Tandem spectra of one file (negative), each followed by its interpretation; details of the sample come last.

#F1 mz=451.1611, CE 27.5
59.0138 29 C2H3O2-
161.0246 3
229.0869 100 C14H13O3-
230.0905 8
Which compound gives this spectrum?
Ion C22H27O10-, likely [M-H]- of C22H28O10; structure open. Confidence 0.91.

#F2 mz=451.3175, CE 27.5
59.0138 100 C2H3O2-
61.9882 3
81.0345 4 C5H5O-
83.0502 15 C5H7O-
391.2965 43 C23H39N2O3- (C2H4O2 lost)
392.2998 7
What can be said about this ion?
Formula only (level 4): ion C25H43N2O5-; adduct uncertain.

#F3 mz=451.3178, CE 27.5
59.0138 100 C2H3O2-
61.9883 5
81.0346 4 C5H5O-
83.0502 15 C5H7O-
391.2969 39 C23H39N2O3- (C2H4O2 lost)
392.2990 6
Identity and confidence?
The ion is best explained as C25H43N2O5-.

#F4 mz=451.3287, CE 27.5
59.0138 3 C2H3O2-
61.9883 1
71.0137 1 C3H3O2-
73.0295 1
75.0088 3 C2H3O3-
81.0345 9 C5H5O-
83.0502 25 C5H7O-
107.0614 1
108.0455 1
120.9964 1
125.0721 3 C6H9N2O-
133.0143 1
143.0825 2 C6H11N2O2-
207.1501 4 C12H19N2O-
224.1767 5 C12H22N3O-
225.1607 12 C12H21N2O2-
226.1644 1
229.0863 1
242.1872 1 C12H24N3O2-
247.0555 1
324.2652 1 C18H34N3O2-
333.2292 4 C18H29N4O2-
351.2411 1
367.2719 2 C19H35N4O3- (C5H8O lost)
433.3181 6 C24H41N4O3- (H2O lost)
434.3238 1
451.3292 100 precursor
Identity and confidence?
Ion formula C24H43N4O4-; adduct and structure open. Class: Lactams. Confidence 0.98.

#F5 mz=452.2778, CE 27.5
78.9590 6 O3P-
255.2327 100 C16H31O2-
256.2361 8
452.2770 7 precursor
Identity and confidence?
Lipid: LPE 16:0 (C21H44NO7P, [M-H]-).

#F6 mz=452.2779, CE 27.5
78.9590 20 O3P-
140.0118 5 C2H7NO4P-
196.0378 9 C5H11NO5P-
255.2327 100 C16H31O2-
256.2361 8
452.2777 25 precursor
Identity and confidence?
Lipid: LPE 16:0 (C21H44NO7P, [M-H]-). The spectrum gives chain length, not branching or attachment site.

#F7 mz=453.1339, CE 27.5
161.0243 15 C9H5O3-
181.0657 6 C13H9O-
225.0556 100 C14H9O3-
226.0590 7
453.1344 4 precursor
What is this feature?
Ion C28H21O6-, likely [M-H]- of C28H22O6; structure open. Confidence 0.90.
Possible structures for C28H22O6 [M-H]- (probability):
epsilon-viniferin, Oc1ccc(C=Cc2cc(O)cc3c2C(c2cc(O)cc(O)c2)C(c2ccc(O)cc2)O3)cc1: 0.30
Gnetin A, O=C1C=C(C=Cc2ccc(O)cc2)C2C(=O)C1C(c1ccc(O)cc1)C2c1cc(O)cc(O)c1: 0.05
other: 0.65

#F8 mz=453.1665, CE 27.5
59.0137 8 C2H3O2-
61.9882 4
71.0138 2 C3H3O2-
186.0558 38 C11H8NO2-
187.0616 3
200.0725 4 C12H10NO2-
214.0871 4 C13H12NO2-
215.0946 15 C13H13NO2-•
216.1016 7
238.0873 4 C15H12NO2-
268.1339 5 C17H18NO2-
279.0770 2
292.0879 2
293.0930 5 C17H13N2O3-
296.1659 6 C19H22NO2-
307.1098 3 C18H15N2O3-
321.1241 3 C19H17N2O3-
322.1431 3
337.1545 8
349.1593 2
365.1862 24
366.1910 3
381.1453 5 C21H21N2O5- (C3H4O2 lost)
391.1669 4 C23H23N2O4- (CH2O3 lost)
409.1768 7 C23H25N2O5- (CO2 lost)
426.2122 2
435.1558 5 C24H23N2O6- (H2O lost)
453.1656 100 precursor
What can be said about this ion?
Ion C24H25N2O7-, likely [M-H]- of C24H26N2O7; structure open. Confidence 0.99.

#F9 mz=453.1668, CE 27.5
59.0138 15 C2H3O2-
61.9882 3
71.0138 4 C3H3O2-
71.0809 2
186.0559 36 C11H8NO2-
187.0619 4
209.0792 4 C6H13N2O6-
210.0560 3 C13H8NO2-
214.0870 4 C13H12NO2-
215.0947 17 C13H13NO2-•
216.1029 6 C13H14NO2-
238.0872 3 C15H12NO2-
268.1334 6
293.0924 5
296.1637 7
307.1080 3
321.1241 3 C19H17N2O3-
322.1434 4
337.1555 9 C20H21N2O3-
349.1548 3
365.1866 25 C22H25N2O3- (C2O4 lost)
366.1896 3
381.1468 5 C21H21N2O5- (C3H4O2 lost)
391.1684 5
393.1453 2 C22H21N2O5- (C2H4O2 lost)
409.1773 7 C23H25N2O5- (CO2 lost)
435.1569 8 C24H23N2O6- (H2O lost)
453.1656 100 precursor
What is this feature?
Ion C24H25N2O7-, likely [M-H]- of C24H26N2O7; structure open. Confidence 0.98.

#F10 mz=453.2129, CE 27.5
59.0138 40 C2H3O2-
71.0138 17 C3H3O2-
73.0294 12 C3H5O2-
83.0139 4
89.0245 4 C3H5O3-
99.0452 4 C5H7O2-
101.0244 12 C4H5O3-
113.0246 5 C5H5O3-
121.0295 7 C7H5O2-
134.0374 12 C8H6O2-•
136.0528 6
137.0608 12 C8H9O2-
149.0607 7 C9H9O2-
161.0461 4
177.0920 41 C11H13O2-
189.0920 38 C12H13O2-
203.1078 4
205.1232 64 C13H17O2-
206.1270 5
231.1028 12 C14H15O3-
231.1381 6
249.1130 100 C14H17O4-
249.1487 5
250.1166 8
411.2032 8 C21H31O8- (C2H2O lost)
Which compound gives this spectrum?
Tentative composition C23H33O9-. Confidence 0.86.

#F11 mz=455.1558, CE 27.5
57.0345 92 C3H5O-
59.0138 100 C2H3O2-
71.0138 4
99.0452 90 C5H7O2-
101.0244 18 C4H5O3-
125.0245 32 C6H5O3-
Identity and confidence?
Ion C21H27O11-, likely [M-H]- of C21H28O11; structure open. Class: Saccharolipids. Confidence 0.99.

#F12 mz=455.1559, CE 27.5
57.0345 82 C3H5O-
59.0138 100 C2H3O2-
71.0137 4
99.0452 79 C5H7O2-
101.0244 14 C4H5O3-
125.0244 27 C6H5O3-
Identity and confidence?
Ion C21H27O11-, likely [M-H]- of C21H28O11; structure open. Class: Saccharolipids. Confidence 0.99.

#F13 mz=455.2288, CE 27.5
59.0138 100 C2H3O2-
61.9883 7
71.0138 26 C3H3O2-
73.0294 20 C3H5O2-
83.0138 6 C4H3O2-
85.0295 9 C4H5O2-
89.0245 9 C3H5O3-
101.0244 21 C4H5O3-
113.0245 9 C5H5O3-
149.0606 9 C9H9O2-
161.0458 5 C6H9O5-
203.0559 3
205.1597 7 C14H21O-
233.1547 8 C15H21O2-
249.1495 19 C15H21O3-
251.1651 94 C15H23O3-
252.1685 8
395.2071 9 C21H31O7- (C2H4O2 lost)
413.2180 16 C21H33O8- (C2H2O lost)
455.2290 41 precursor
Identity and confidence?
Ion C23H35O9-, likely [M-H]- of C23H36O9; structure open. Confidence 0.96.

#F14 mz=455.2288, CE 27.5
59.0138 100 C2H3O2-
71.0138 16 C3H3O2-
73.0294 6 C3H5O2-
85.0296 8 C4H5O2-
89.0245 5 C3H5O3-
101.0244 11 C4H5O3-
113.0245 6 C5H5O3-
161.0455 4 C6H9O5-
395.2074 8 C21H31O7- (C2H4O2 lost)
413.2180 17 C21H33O8- (C2H2O lost)
Annotation?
Ion C23H35O9-, likely [M-H]- of C23H36O9; structure open. Confidence 0.99.

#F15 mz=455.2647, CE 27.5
55.0187 1 C3H3O-
57.0344 2 C3H5O-
58.0058 2
59.0138 47 C2H3O2-
61.9882 3
68.9955 2
71.0138 28 C3H3O2-
72.9931 2 C2HO3-
83.0137 3 C4H3O2-
85.0295 7 C4H5O2-
89.0244 28 C3H5O3-
95.0138 3 C5H3O2-
101.0245 14 C4H5O3-
113.0242 10 C5H5O3-
119.0349 9 C4H7O4-
125.0245 8 C6H5O3-
139.0400 3
193.0870 3
201.0192 3
275.2014 7 C18H27O2-
293.2119 24
294.2162 2
455.2647 100 precursor
Best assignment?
Level 3: related to the [M-H]- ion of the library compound, C=C1C(OC2OC(CO)C(O)C(O)C2O)CC2C(C)(C)C(O)CCC2(C)C1CCC(C)=CCO, with -C2H4 (-28.0313 Da). Ion C24H39O8-, neutral C24H40O8. Treat the relationship as a lead only. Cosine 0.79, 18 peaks.

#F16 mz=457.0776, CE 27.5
71.0138 22 C3H3O2-
109.0296 28 C6H5O2-
115.0037 23 C4H3O4-
121.0294 7 C7H5O2-
133.0142 13 C4H5O5-
135.0452 33 C8H7O2-
145.0295 16 C9H5O2-
147.0452 30 C9H7O2-
159.0448 3
161.0245 11 C9H5O3-
161.0604 9 C10H9O2-
174.0319 7
175.0400 55 C10H7O3-
237.0556 3
238.0630 3
240.0428 4
253.0863 4
255.0661 60 C15H11O4-
256.0696 5
281.0445 7
295.0610 77 C17H11O5-
296.0641 9
297.0768 100 C17H13O5-
298.0802 10
341.0667 18 C18H13O7-
What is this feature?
Ion C22H17O11-, likely [M-H]- of C22H18O11; structure open. Confidence 1.00.

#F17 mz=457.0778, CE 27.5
71.0138 19 C3H3O2-
109.0295 19 C6H5O2-
115.0038 22 C4H3O4-
121.0295 6 C7H5O2-
133.0145 8 C4H5O5-
135.0453 35 C8H7O2-
145.0297 13 C9H5O2-
147.0453 27 C9H7O2-
158.0372 3
161.0246 9 C9H5O3-
161.0608 8 C10H9O2-
174.0318 8
175.0401 51 C10H7O3-
253.0876 4 C16H13O3-
255.0662 60 C15H11O4-
256.0697 4
295.0611 83 C17H11O5-
296.0645 8
297.0767 100 C17H13O5-
298.0804 9
341.0658 4
What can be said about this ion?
Ion C22H17O11-, likely [M-H]- of C22H18O11; structure open. Confidence 1.00.

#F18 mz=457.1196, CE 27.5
71.0138 34 C3H3O2-
115.0037 100 C4H3O4-
341.1085 4 C12H21O11-
What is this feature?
Ion formula C16H25O15-; adduct and structure open. Confidence 1.00.

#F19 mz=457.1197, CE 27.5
59.0138 9 C2H3O2-
71.0138 39 C3H3O2-
89.0245 10 C3H5O3-
101.0244 4 C4H5O3-
115.0038 100 C4H3O4-
116.0718 5
119.0352 4
133.0143 11 C4H5O5-
135.0453 24 C8H7O2-
179.0349 27 C9H7O4-
179.0558 3
341.0862 6
341.1087 15 C12H21O11-
Which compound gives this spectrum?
Ion C16H25O15-, likely [M-H]- of C16H26O15; structure open. Confidence 0.94.
Possible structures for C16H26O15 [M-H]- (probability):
O=C(O)CC(O)C(=O)OCC1OC(OC2(CO)OC(CO)C(O)C2O)C(O)C(O)C1O (in silico): 0.07
O=C(O)CC(OCC1OC(OC2(CO)OC(CO)C(O)C2O)C(O)C(O)C1O)C(=O)O (in silico): 0.06
O=C(O)CC(O)C(=O)OCC1(OC2OC(CO)C(O)C(O)C2O)OC(CO)C(O)C1O: 0.06
other: 0.81

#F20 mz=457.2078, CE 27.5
59.0138 100 C2H3O2-
71.0138 22 C3H3O2-
73.0294 25 C3H5O2-
83.0138 7 C4H3O2-
85.0295 5 C4H5O2-
89.0245 7 C3H5O3-
101.0244 26 C4H5O3-
113.0245 9 C5H5O3-
161.0451 5 C6H9O5-
165.0557 4
173.1330 5 C13H17-
235.1342 5 C14H19O3-
457.2065 10 precursor
What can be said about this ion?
Ion formula C22H33O10-; adduct and structure open. Confidence 0.99.
Possible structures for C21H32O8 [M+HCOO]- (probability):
CC(=O)OCC1OC(OC(C)C=CC2C(C)=CC(=O)CC2(C)C)C(O)C(O)C1O: 0.43
CC(=O)OC1C(OC(C)C=CC2C(C)=CC(=O)CC2(C)C)OC(CO)C(O)C1O (in silico): 0.03
other: 0.54

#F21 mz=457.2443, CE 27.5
59.0138 100 C2H3O2-
71.0138 9 C3H3O2-
73.0294 4 C3H5O2-
85.0294 5 C4H5O2-
101.0245 9 C4H5O3-
113.0245 3 C5H5O3-
161.0455 10 C6H9O5-
397.2228 12 C21H33O7- (C2H4O2 lost)
Annotation?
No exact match. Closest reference: a known compound, CC1=CC2C(CC1OC1OC(CO)C(O)C(O)C1O)C(C)CC(=O)C2C(C)C ([M+HCOO]- 443.2287), shifted by +14.0157 (+CH2). Formula C22H36O7, [M+HCOO]-. Probably one more CH2 (methylated form or homolog); the site is not known.

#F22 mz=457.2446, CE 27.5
59.0138 100 C2H3O2-
71.0138 12 C3H3O2-
73.0296 4 C3H5O2-
85.0294 4 C4H5O2-
101.0244 9 C4H5O3-
113.0245 5 C5H5O3-
161.0455 9 C6H9O5-
397.2233 9 C21H33O7- (C2H4O2 lost)
415.2306 3
What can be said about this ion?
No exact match. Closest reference: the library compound, CC1=CC2C(CC1OC1OC(CO)C(O)C(O)C1O)C(C)CC(=O)C2C(C)C ([M+HCOO]- 443.2287), shifted by +14.0157 (+CH2). Ion C23H37O9-, neutral C22H36O7. Probably one more CH2 (methylated form or homolog); the site is not known. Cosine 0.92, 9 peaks.

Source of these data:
Source given for the study: Ficus carica
MS platform: Q Exactive
Project: Reference metabolome of Ficus carica, several tissues, redundant spectra removed
